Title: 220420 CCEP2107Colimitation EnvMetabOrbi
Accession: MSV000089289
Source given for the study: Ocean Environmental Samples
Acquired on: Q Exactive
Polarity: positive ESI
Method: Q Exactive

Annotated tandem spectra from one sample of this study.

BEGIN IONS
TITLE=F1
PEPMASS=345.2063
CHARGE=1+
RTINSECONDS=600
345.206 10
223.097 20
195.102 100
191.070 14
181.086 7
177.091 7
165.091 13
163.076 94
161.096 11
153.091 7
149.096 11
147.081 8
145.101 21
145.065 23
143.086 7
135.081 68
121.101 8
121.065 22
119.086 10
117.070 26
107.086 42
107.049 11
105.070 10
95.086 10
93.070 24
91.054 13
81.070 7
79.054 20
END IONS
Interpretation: Composition C21H29O4+; not identified further.
Peak assignments: 345.206 precursor; 223.097 C12H15O4+; 195.102 C11H15O3+; 191.070 C11H11O3+; 181.086 C10H13O3+; 177.091 C11H13O2+; 165.091 C10H13O2+; 163.076 C10H11O2+; 161.096 C11H13O+; 153.091 C9H13O2+; 149.096 C10H13O+; 147.081 C10H11O+; 145.101 C11H13+; 145.065 C10H9O+; 143.086 C11H11+; 135.081 C9H11O+; 121.101 C9H13+; 121.065 C8H9O+; 119.086 C9H11+; 117.070 C9H9+; 107.086 C8H11+; 107.049 C7H7O+; 105.070 C8H9+; 95.086 C7H11+; 93.070 C7H9+; 91.054 C7H7+; 81.070 C6H9+; 79.054 C6H7+

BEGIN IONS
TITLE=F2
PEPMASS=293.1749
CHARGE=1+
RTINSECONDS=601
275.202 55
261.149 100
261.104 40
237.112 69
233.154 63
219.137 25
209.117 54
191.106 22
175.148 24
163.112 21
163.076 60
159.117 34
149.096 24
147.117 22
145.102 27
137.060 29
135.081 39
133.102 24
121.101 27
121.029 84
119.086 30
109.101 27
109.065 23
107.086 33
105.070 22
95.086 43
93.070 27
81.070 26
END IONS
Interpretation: Composition C17H25O4+; not identified further.
Peak assignments: 261.149 C16H21O3+ (loss of CH4O); 237.112 C13H17O4+ (loss of C4H8); 233.154 C15H21O2+ (loss of C2H4O2); 219.137 C14H19O2+ (loss of C3H6O2); 209.117 C12H17O3+ (loss of C5H8O); 191.106 C12H15O2+; 175.148 C13H19+; 163.112 C11H15O+; 163.076 C10H11O2+; 159.117 C12H15+; 149.096 C10H13O+; 147.117 C11H15+; 145.102 C11H13+; 137.060 C8H9O2+; 135.081 C9H11O+; 133.102 C10H13+; 121.101 C9H13+; 121.029 C7H5O2+; 119.086 C9H11+; 109.101 C8H13+; 109.065 C7H9O+; 107.086 C8H11+; 105.070 C8H9+; 95.086 C7H11+; 93.070 C7H9+; 81.070 C6H9+

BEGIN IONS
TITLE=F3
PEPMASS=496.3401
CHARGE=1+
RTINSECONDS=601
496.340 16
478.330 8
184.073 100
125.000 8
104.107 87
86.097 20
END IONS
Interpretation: Lipid: LPC 16:0 (C24H50NO7P, [M+H]+).
Peak assignments: 496.340 precursor; 478.330 C24H49NO6P+ (loss of H2O); 184.073 C5H15NO4P+; 125.000 C2H6O4P+; 104.107 C5H14NO+; 86.097 C5H12N+

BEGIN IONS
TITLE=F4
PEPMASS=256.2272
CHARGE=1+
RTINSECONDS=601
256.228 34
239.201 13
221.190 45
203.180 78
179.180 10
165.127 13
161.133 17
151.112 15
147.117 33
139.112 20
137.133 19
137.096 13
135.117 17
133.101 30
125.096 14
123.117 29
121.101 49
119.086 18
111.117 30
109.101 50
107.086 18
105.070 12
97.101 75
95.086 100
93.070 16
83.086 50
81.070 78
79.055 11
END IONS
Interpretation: Composition C15H30NO2+; not identified further.
Peak assignments: 256.228 precursor; 239.201 C15H27O2+ (loss of NH3); 221.190 C15H25O+ (loss of H2O + NH3); 203.180 C15H23+ (loss of 2 H2O + NH3); 179.180 C13H23+ (loss of C2H7NO2); 161.133 C12H17+ (loss of C3H13NO2); 139.112 C9H15O+; 137.133 C10H17+; 137.096 C9H13O+; 135.117 C10H15+; 133.101 C10H13+; 125.096 C8H13O+; 123.117 C9H15+; 121.101 C9H13+; 119.086 C9H11+; 111.117 C8H15+; 109.101 C8H13+; 107.086 C8H11+; 105.070 C8H9+; 97.101 C7H13+; 95.086 C7H11+; 93.070 C7H9+; 83.086 C6H11+; 81.070 C6H9+; 79.055 C6H7+

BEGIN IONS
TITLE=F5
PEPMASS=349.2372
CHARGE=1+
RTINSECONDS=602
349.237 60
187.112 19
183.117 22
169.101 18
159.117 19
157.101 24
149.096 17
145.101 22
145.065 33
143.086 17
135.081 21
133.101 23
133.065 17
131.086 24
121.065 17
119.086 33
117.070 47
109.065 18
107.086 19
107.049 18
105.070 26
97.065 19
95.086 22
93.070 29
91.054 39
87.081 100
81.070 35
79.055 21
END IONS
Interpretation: C21H33O4+; most likely C21H32O4 as [M+H]+. No structure assigned.
Peak assignments: 349.237 precursor; 187.112 C13H15O+; 183.117 C14H15+; 169.101 C13H13+; 159.117 C12H15+; 157.101 C12H13+; 149.096 C10H13O+; 145.101 C11H13+; 145.065 C10H9O+; 143.086 C11H11+; 135.081 C9H11O+; 133.101 C10H13+; 133.065 C9H9O+; 131.086 C10H11+; 121.065 C8H9O+; 119.086 C9H11+; 117.070 C9H9+; 109.065 C7H9O+; 107.086 C8H11+; 107.049 C7H7O+; 105.070 C8H9+; 97.065 C6H9O+; 95.086 C7H11+; 93.070 C7H9+; 91.054 C7H7+; 87.081 C5H11O+; 81.070 C6H9+; 79.055 C6H7+

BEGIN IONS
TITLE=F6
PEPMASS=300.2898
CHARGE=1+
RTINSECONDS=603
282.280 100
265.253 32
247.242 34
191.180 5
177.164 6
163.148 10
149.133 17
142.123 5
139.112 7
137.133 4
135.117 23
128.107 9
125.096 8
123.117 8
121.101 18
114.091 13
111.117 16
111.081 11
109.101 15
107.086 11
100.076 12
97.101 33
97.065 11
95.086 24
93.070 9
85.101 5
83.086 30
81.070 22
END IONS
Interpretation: Composition C18H38NO2+; not identified further.
Peak assignments: 282.280 C18H36NO+ (loss of H2O); 265.253 C18H33O+ (loss of H2O + NH3); 247.242 C18H31+ (loss of 2 H2O + NH3); 163.148 C12H19+; 149.133 C11H17+; 142.123 C8H16NO+; 139.112 C9H15O+; 137.133 C10H17+; 135.117 C10H15+; 128.107 C7H14NO+; 125.096 C8H13O+; 123.117 C9H15+; 121.101 C9H13+; 114.091 C6H12NO+; 111.117 C8H15+; 111.081 C7H11O+; 109.101 C8H13+; 107.086 C8H11+; 100.076 C5H10NO+; 97.101 C7H13+; 97.065 C6H9O+; 95.086 C7H11+; 93.070 C7H9+; 85.101 C6H13+; 83.086 C6H11+; 81.070 C6H9+

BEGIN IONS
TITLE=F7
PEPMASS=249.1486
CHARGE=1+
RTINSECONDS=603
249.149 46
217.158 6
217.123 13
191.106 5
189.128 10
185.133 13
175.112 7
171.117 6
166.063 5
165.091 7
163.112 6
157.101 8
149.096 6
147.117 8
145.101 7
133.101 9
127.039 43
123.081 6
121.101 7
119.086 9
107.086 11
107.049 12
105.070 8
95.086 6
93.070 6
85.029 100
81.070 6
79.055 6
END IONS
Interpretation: Composition C15H21O3+; not identified further.
Peak assignments: 249.149 precursor; 217.123 C14H17O2+ (loss of CH4O); 191.106 C12H15O2+ (loss of C3H6O); 189.128 C13H17O+ (loss of C2H4O2); 185.133 C14H17+ (loss of CH2O2 + H2O); 175.112 C12H15O+ (loss of C3H6O2); 171.117 C13H15+ (loss of C2H6O3); 165.091 C10H13O2+ (loss of C5H8O); 163.112 C11H15O+ (loss of C4H6O2); 157.101 C12H13+ (loss of C3H8O3); 149.096 C10H13O+; 147.117 C11H15+; 145.101 C11H13+; 133.101 C10H13+; 127.039 C6H7O3+; 123.081 C8H11O+; 121.101 C9H13+; 119.086 C9H11+; 107.086 C8H11+; 107.049 C7H7O+; 105.070 C8H9+; 95.086 C7H11+; 93.070 C7H9+; 85.029 C4H5O2+; 81.070 C6H9+; 79.055 C6H7+

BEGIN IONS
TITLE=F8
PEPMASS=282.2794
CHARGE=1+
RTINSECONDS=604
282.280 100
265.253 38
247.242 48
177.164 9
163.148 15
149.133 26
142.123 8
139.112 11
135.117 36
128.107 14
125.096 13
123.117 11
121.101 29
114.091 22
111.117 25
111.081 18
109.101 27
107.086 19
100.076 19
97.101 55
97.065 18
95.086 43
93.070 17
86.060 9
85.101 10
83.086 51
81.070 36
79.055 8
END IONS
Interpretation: Composition C18H36NO+; not identified further.
Peak assignments: 282.280 precursor; 265.253 C18H33O+ (loss of NH3); 247.242 C18H31+ (loss of H2O + NH3); 149.133 C11H17+; 142.123 C8H16NO+; 139.112 C9H15O+; 135.117 C10H15+; 128.107 C7H14NO+; 125.096 C8H13O+; 123.117 C9H15+; 121.101 C9H13+; 114.091 C6H12NO+; 111.117 C8H15+; 111.081 C7H11O+; 109.101 C8H13+; 107.086 C8H11+; 100.076 C5H10NO+; 97.101 C7H13+; 97.065 C6H9O+; 95.086 C7H11+; 93.070 C7H9+; 86.060 C4H8NO+; 85.101 C6H13+; 83.086 C6H11+; 81.070 C6H9+; 79.055 C6H7+

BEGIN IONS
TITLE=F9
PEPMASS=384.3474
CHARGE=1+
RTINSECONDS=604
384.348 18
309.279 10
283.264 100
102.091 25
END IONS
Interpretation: Ion formula probably C23H46NO3+.
Peak assignments: 384.348 precursor; 309.279 C20H37O2+ (loss of C3H9NO); 283.264 C18H35O2+; 102.091 C5H12NO+
Ranked candidates for C23H45NO3 [M+H]+: 2-[2-hydroxyethyl(methyl)amino]ethyl (Z)-octadec-9-enoate, CCCCCCCCC=CCCCCCCCC(=O)OCCN(C)CCO 0.10; Serinolamide A, CCCCCCCCCCCCCC=CCCC(=O)N(C)C(CO)COC 0.03; something else 0.87

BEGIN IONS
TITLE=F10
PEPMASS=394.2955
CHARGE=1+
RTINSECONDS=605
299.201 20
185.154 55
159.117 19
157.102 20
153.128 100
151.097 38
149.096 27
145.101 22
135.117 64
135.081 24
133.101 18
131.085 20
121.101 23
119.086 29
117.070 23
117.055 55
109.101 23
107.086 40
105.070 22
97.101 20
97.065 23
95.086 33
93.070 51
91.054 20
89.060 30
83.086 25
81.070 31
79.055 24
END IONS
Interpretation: Composition C23H40NO4+; not identified further.
Peak assignments: 299.201 C20H27O2+ (loss of C3H13NO2); 185.154 C11H21O2+; 159.117 C12H15+; 157.102 C12H13+; 153.128 C10H17O+; 151.097 C6H15O4+; 149.096 C10H13O+; 145.101 C11H13+; 135.117 C10H15+; 135.081 C9H11O+; 133.101 C10H13+; 131.085 C10H11+; 121.101 C9H13+; 119.086 C9H11+; 117.070 C9H9+; 117.055 C5H9O3+; 109.101 C8H13+; 107.086 C8H11+; 105.070 C8H9+; 97.101 C7H13+; 97.065 C6H9O+; 95.086 C7H11+; 93.070 C7H9+; 91.054 C7H7+; 83.086 C6H11+; 81.070 C6H9+; 79.055 C6H7+

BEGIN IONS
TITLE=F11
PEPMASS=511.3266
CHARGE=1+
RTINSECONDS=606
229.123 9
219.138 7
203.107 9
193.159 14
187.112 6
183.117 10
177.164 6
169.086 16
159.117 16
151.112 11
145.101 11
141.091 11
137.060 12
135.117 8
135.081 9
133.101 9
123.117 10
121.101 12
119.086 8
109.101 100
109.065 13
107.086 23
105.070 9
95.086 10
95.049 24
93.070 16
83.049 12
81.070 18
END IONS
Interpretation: C28H47O8+; most likely C28H46O8 as [M+H]+. No structure assigned.
Peak assignments: 229.123 C15H17O2+; 219.138 C14H19O2+; 203.107 C13H15O2+; 193.159 C13H21O+; 187.112 C13H15O+; 183.117 C14H15+; 177.164 C13H21+; 169.086 C9H13O3+; 159.117 C12H15+; 151.112 C10H15O+; 145.101 C11H13+; 141.091 C8H13O2+; 137.060 C8H9O2+; 135.117 C10H15+; 135.081 C9H11O+; 133.101 C10H13+; 123.117 C9H15+; 121.101 C9H13+; 119.086 C9H11+; 109.101 C8H13+; 109.065 C7H9O+; 107.086 C8H11+; 105.070 C8H9+; 95.086 C7H11+; 95.049 C6H7O+; 93.070 C7H9+; 83.049 C5H7O+; 81.070 C6H9+

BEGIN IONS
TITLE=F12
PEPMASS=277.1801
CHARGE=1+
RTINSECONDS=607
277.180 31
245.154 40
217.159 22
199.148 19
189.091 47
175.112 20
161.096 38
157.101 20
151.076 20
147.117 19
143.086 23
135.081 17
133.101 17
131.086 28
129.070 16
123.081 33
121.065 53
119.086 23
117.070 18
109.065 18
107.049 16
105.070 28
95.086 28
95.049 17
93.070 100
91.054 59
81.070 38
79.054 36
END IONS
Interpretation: Composition C17H25O3+; not identified further.
Peak assignments: 277.180 precursor; 245.154 C16H21O2+ (loss of CH4O); 217.159 C15H21O+ (loss of C2H4O2); 199.148 C15H19+ (loss of C2H6O3); 189.091 C12H13O2+ (loss of C5H12O); 175.112 C12H15O+; 161.096 C11H13O+; 157.101 C12H13+; 151.076 C9H11O2+; 147.117 C11H15+; 143.086 C11H11+; 135.081 C9H11O+; 133.101 C10H13+; 131.086 C10H11+; 129.070 C10H9+; 123.081 C8H11O+; 121.065 C8H9O+; 119.086 C9H11+; 117.070 C9H9+; 109.065 C7H9O+; 107.049 C7H7O+; 105.070 C8H9+; 95.086 C7H11+; 95.049 C6H7O+; 93.070 C7H9+; 91.054 C7H7+; 81.070 C6H9+; 79.054 C6H7+

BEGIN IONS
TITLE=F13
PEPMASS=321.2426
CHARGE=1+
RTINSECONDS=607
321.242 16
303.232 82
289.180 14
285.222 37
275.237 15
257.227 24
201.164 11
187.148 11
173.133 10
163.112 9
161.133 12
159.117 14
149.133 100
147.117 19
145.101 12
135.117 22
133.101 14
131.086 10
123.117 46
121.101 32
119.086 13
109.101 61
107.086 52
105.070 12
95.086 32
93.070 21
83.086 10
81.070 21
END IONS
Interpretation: C20H33O3+; most likely C20H32O3 as [M+H]+. No structure assigned.
Peak assignments: 321.242 precursor; 303.232 C20H31O2+ (loss of H2O); 285.222 C20H29O+ (loss of 2 H2O); 275.237 C19H31O+ (loss of CH2O2); 257.227 C19H29+ (loss of CH2O2 + H2O); 201.164 C15H21+; 187.148 C14H19+; 173.133 C13H17+; 163.112 C11H15O+; 161.133 C12H17+; 159.117 C12H15+; 149.133 C11H17+; 147.117 C11H15+; 145.101 C11H13+; 135.117 C10H15+; 133.101 C10H13+; 131.086 C10H11+; 123.117 C9H15+; 121.101 C9H13+; 119.086 C9H11+; 109.101 C8H13+; 107.086 C8H11+; 105.070 C8H9+; 95.086 C7H11+; 93.070 C7H9+; 83.086 C6H11+; 81.070 C6H9+

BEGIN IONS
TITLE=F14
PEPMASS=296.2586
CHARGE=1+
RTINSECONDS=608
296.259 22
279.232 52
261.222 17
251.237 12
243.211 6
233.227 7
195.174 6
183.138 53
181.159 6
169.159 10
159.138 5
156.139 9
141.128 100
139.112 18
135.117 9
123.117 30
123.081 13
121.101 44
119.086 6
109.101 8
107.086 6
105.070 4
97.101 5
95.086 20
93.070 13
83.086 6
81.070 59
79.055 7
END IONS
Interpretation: Composition C18H34NO2+; not identified further.
Peak assignments: 296.259 precursor; 279.232 C18H31O2+ (loss of NH3); 261.222 C18H29O+ (loss of H2O + NH3); 251.237 C17H31O+ (loss of CH3NO); 243.211 C18H27+ (loss of 2 H2O + NH3); 233.227 C17H29+ (loss of CH5NO2); 195.174 C13H23O+; 183.138 C11H19O2+; 181.159 C12H21O+; 169.159 C11H21O+; 159.138 C9H19O2+; 156.139 C9H18NO+; 141.128 C9H17O+; 139.112 C9H15O+; 135.117 C10H15+; 123.117 C9H15+; 123.081 C8H11O+; 121.101 C9H13+; 119.086 C9H11+; 109.101 C8H13+; 107.086 C8H11+; 105.070 C8H9+; 97.101 C7H13+; 95.086 C7H11+; 93.070 C7H9+; 83.086 C6H11+; 81.070 C6H9+; 79.055 C6H7+

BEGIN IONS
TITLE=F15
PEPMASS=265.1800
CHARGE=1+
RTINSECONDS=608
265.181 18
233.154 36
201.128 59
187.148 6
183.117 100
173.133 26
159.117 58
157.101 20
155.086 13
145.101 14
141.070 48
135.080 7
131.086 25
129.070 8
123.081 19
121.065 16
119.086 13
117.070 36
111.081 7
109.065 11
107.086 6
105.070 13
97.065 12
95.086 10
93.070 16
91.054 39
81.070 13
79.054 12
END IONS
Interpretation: Composition C16H25O3+; not identified further.
Peak assignments: 265.181 precursor; 233.154 C15H21O2+ (loss of CH4O); 201.128 C14H17O+ (loss of C2H8O2); 187.148 C14H19+ (loss of C2H6O3); 183.117 C14H15+ (loss of C2H10O3); 173.133 C13H17+ (loss of C3H8O3); 159.117 C12H15+; 145.101 C11H13+; 141.070 C11H9+; 135.080 C9H11O+; 131.086 C10H11+; 129.070 C10H9+; 123.081 C8H11O+; 121.065 C8H9O+; 119.086 C9H11+; 117.070 C9H9+; 111.081 C7H11O+; 109.065 C7H9O+; 107.086 C8H11+; 105.070 C8H9+; 97.065 C6H9O+; 95.086 C7H11+; 93.070 C7H9+; 91.054 C7H7+; 81.070 C6H9+; 79.054 C6H7+

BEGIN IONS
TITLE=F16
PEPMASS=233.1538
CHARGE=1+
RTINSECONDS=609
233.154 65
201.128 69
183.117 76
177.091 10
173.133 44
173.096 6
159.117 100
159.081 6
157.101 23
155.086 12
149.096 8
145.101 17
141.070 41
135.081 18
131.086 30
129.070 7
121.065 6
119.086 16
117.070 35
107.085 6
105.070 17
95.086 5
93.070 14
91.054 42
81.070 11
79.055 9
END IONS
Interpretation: Composition C15H21O2+; not identified further. Possibly formed in the source. May be an in-source fragment of F15.
Peak assignments: 233.154 precursor; 201.128 C14H17O+ (loss of CH4O); 183.117 C14H15+ (loss of CH6O2); 177.091 C11H13O2+ (loss of C4H8); 173.133 C13H17+ (loss of C2H4O2); 173.096 C12H13O+ (loss of C3H8O); 159.117 C12H15+ (loss of C3H6O2); 159.081 C11H11O+ (loss of C4H10O); 157.101 C12H13+ (loss of C3H8O2); 155.086 C12H11+ (loss of C3H10O2); 149.096 C10H13O+ (loss of C5H8O); 145.101 C11H13+ (loss of C4H8O2); 135.081 C9H11O+ (loss of C6H10O); 131.086 C10H11+; 129.070 C10H9+; 121.065 C8H9O+; 119.086 C9H11+; 117.070 C9H9+; 107.085 C8H11+; 105.070 C8H9+; 95.086 C7H11+; 93.070 C7H9+; 91.054 C7H7+; 81.070 C6H9+; 79.055 C6H7+

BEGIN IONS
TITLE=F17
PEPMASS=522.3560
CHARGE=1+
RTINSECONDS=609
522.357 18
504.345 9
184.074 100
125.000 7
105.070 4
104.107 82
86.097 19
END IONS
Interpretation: Lipid: LPC 18:1 (C26H52NO7P, [M+H]+).
Peak assignments: 522.357 precursor; 504.345 C26H51NO6P+ (loss of H2O); 184.074 C5H15NO4P+; 125.000 C2H6O4P+; 105.070 C8H9+; 104.107 C5H14NO+; 86.097 C5H12N+

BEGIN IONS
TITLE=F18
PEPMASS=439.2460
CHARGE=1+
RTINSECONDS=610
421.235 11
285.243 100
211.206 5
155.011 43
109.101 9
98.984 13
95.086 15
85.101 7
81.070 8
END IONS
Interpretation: Composition C20H40O8P+; not identified further.
Peak assignments: 421.235 C20H38O7P+ (loss of H2O); 285.243 C17H33O3+; 211.206 C14H27O+; 155.011 C3H8O5P+; 109.101 C8H13+; 98.984 H4O4P+; 95.086 C7H11+; 85.101 C6H13+; 81.070 C6H9+

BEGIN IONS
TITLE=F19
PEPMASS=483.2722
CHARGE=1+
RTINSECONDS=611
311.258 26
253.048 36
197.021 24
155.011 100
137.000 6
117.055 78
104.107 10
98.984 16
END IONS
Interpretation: [M+H]+ of LPG 16:1, C22H43O9P.
Peak assignments: 311.258 C19H35O3+; 253.048 C8H14O7P+; 197.021 C5H10O6P+; 155.011 C3H8O5P+; 137.000 C3H6O4P+; 117.055 C5H9O3+; 98.984 H4O4P+

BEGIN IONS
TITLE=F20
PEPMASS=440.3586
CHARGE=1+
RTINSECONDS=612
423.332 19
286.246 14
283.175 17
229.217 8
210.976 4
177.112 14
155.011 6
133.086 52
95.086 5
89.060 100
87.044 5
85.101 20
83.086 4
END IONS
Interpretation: C22H50NO7+; most likely C22H46O7 as [M+NH4]+. No structure assigned. Likely class: Organooxygen compounds.
Peak assignments: 423.332 C22H47O7+ (loss of NH3); 283.175 C12H27O7+; 229.217 C14H29O2+; 177.112 C8H17O4+; 133.086 C6H13O3+; 95.086 C7H11+; 89.060 C4H9O2+; 87.044 C4H7O2+; 85.101 C6H13+; 83.086 C6H11+
Ranked candidates for C22H46O7 [M+NH4]+: CCCCCCCCCCOCCOCCOCCOCCOCCOCCO 0.45; CC(C)CCCCCCCOCCOCCOCCOCCOCCOCCO 0.06; something else 0.49
